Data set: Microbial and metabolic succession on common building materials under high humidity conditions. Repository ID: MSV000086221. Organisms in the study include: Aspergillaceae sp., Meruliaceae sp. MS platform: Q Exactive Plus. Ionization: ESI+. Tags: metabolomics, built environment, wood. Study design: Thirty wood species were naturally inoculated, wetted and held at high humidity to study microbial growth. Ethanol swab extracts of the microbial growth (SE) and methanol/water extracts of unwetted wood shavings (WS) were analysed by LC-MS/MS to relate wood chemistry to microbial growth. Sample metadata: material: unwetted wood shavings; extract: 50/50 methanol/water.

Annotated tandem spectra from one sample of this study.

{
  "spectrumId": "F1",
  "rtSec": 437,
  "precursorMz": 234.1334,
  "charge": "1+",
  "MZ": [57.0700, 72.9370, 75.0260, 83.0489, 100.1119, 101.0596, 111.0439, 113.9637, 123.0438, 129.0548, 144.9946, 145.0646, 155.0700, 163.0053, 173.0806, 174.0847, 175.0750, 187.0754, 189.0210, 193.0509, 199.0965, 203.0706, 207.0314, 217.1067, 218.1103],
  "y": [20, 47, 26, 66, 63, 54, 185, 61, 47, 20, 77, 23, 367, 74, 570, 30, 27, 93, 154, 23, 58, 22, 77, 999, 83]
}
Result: The ion is C10H20NO5+.
Peak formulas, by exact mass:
217.1067 = C10H17O5+
199.0965 = C10H15O4+
173.0806 = C8H13O4+
155.0700 = C8H11O3+
123.0438 = C7H7O2+
111.0439 = C6H7O2+
101.0596 = C5H9O2+
83.0489 = C5H7O+

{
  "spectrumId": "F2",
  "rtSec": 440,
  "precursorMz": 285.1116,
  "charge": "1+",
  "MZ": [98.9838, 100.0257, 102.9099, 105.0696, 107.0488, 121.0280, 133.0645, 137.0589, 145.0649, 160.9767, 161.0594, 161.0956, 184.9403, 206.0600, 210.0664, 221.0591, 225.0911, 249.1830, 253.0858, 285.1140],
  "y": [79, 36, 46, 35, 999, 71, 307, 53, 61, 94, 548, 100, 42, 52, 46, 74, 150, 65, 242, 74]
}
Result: The ion is C17H17O4+.
Peak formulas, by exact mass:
285.1140 = C17H17O4+ precursor
253.0858 = C16H13O3+
225.0911 = C15H13O2+
221.0591 = C15H9O2+
161.0956 = C11H13O+
161.0594 = C10H9O2+
145.0649 = C10H9O+
137.0589 = C8H9O2+
133.0645 = C9H9O+
121.0280 = C7H5O2+
107.0488 = C7H7O+

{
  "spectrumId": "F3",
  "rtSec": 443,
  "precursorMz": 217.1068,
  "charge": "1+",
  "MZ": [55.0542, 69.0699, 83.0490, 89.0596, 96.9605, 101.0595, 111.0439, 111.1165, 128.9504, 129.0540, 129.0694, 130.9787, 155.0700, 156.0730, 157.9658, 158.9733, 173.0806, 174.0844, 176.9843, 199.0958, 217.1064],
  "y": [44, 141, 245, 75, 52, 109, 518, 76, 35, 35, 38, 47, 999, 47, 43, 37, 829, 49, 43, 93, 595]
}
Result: The ion is C10H17O5+.
Peak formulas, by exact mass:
217.1064 = C10H17O5+ precursor
199.0958 = C10H15O4+
173.0806 = C8H13O4+
155.0700 = C8H11O3+
111.1165 = C8H15+
111.0439 = C6H7O2+
101.0595 = C5H9O2+
89.0596 = C4H9O2+
83.0490 = C5H7O+
69.0699 = C5H9+
55.0542 = C4H7+

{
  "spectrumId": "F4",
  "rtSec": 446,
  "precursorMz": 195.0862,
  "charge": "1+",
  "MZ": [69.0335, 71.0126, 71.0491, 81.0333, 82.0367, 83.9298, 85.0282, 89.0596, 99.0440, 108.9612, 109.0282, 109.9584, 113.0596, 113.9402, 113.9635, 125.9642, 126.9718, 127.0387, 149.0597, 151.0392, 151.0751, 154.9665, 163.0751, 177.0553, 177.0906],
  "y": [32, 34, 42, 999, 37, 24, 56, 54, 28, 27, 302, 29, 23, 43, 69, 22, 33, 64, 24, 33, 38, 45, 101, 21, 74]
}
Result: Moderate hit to Quebrachitol, COC1C(O)C(O)C(O)C(O)C1O; C7H14O6 as [M+H]+. The formula is firmer than the structure.
Peak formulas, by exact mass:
127.0387 = C6H7O3+
113.0596 = C6H9O2+
109.0282 = C6H5O2+
99.0440 = C5H7O2+
85.0282 = C4H5O2+
81.0333 = C5H5O+
71.0491 = C4H7O+
69.0335 = C4H5O+

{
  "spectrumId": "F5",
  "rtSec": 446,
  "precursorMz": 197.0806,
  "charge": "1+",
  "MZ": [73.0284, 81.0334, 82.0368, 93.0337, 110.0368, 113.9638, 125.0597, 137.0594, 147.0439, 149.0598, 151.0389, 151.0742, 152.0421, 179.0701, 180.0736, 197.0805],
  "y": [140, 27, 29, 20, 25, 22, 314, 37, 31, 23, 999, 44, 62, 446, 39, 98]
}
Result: The ion is C10H13O4+.
Peak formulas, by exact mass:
197.0805 = C10H13O4+ precursor
179.0701 = C10H11O3+
151.0742 = C9H11O2+
151.0389 = C8H7O3+
125.0597 = C7H9O2+
73.0284 = C3H5O2+

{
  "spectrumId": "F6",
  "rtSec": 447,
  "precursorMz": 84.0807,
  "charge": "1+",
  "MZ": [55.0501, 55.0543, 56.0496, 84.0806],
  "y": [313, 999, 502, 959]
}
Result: The ion is C5H10N+. May be an in-source fragment.
Peak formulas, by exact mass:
84.0806 = C5H10N+ precursor
56.0496 = C3H6N+
55.0543 = C4H7+

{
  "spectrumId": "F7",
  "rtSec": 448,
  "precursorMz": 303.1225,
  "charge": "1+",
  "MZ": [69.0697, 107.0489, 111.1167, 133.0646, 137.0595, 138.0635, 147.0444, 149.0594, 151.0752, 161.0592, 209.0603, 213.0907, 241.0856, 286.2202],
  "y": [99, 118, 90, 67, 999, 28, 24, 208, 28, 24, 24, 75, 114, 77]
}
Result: The ion is C17H19O5+.
Peak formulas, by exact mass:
241.0856 = C15H13O3+
213.0907 = C14H13O2+
149.0594 = C9H9O2+
137.0595 = C8H9O2+
133.0646 = C9H9O+
107.0489 = C7H7O+
69.0697 = C5H9+

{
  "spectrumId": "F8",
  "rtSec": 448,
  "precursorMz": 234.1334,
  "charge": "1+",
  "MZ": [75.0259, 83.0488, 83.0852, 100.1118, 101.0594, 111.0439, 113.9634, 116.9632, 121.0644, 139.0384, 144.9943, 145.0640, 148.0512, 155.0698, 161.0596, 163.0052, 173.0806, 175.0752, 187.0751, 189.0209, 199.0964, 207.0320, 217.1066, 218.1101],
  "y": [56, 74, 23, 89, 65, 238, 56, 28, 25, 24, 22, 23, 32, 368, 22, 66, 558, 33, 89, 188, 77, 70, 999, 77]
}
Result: The ion is C10H20NO5+.
Peak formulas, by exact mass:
217.1066 = C10H17O5+
199.0964 = C10H15O4+
173.0806 = C8H13O4+
155.0698 = C8H11O3+
111.0439 = C6H7O2+
101.0594 = C5H9O2+
83.0488 = C5H7O+
